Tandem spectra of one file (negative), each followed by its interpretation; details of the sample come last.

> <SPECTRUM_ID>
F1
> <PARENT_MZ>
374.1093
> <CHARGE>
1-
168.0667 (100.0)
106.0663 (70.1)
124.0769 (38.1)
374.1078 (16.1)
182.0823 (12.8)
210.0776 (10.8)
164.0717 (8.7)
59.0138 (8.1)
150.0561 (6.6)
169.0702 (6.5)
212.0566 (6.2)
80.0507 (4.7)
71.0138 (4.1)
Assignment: C15H20NO10-; most likely C15H21NO10 as [M-H]-. No structure assigned. Confidence 0.88. Collision energy 27.5.

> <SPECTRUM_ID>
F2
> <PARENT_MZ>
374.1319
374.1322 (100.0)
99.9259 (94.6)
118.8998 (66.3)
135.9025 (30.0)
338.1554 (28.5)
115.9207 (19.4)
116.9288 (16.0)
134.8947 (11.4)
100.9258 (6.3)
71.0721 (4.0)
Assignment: Not annotated. Collision energy 27.5.

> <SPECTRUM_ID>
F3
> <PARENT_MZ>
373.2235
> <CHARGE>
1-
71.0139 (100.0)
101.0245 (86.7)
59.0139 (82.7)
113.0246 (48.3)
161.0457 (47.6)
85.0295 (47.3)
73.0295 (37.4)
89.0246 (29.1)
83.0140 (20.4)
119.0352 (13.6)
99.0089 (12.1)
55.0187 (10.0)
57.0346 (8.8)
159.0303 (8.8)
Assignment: C19H33O7-; most likely C19H34O7 as [M-H]-. No structure assigned. Confidence 0.99. Collision energy 27.5.

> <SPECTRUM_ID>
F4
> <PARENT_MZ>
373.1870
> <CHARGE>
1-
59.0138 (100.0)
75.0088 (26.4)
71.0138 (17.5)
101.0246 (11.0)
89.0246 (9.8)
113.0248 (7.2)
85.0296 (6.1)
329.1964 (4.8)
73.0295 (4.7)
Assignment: C18H29O8-; most likely C18H30O8 as [M-H]-. No structure assigned. Confidence 0.93. Collision energy 27.5.

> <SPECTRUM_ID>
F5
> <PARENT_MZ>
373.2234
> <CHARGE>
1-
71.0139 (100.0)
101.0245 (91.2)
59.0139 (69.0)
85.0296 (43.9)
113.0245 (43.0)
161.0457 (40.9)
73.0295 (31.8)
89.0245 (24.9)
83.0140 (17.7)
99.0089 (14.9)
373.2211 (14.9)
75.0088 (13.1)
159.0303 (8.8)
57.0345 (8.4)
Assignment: Main product ions: 101.0245 C4H5O3-, 85.0296 C4H5O2-, 71.0139 C3H3O2-, 59.0139 C2H3O2-. C19H33O7-; most likely C19H34O7 as [M-H]-. No structure assigned. Class: Prenol lipids. Confidence 0.99. Collision energy 27.5.

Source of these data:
Organism listed for the study: Nephrolepis auriculata
Mass spectrometer: Q Exactive
Title: Reference metabolome of Nephrolepis auriculata, several tissues, redundant spectra removed
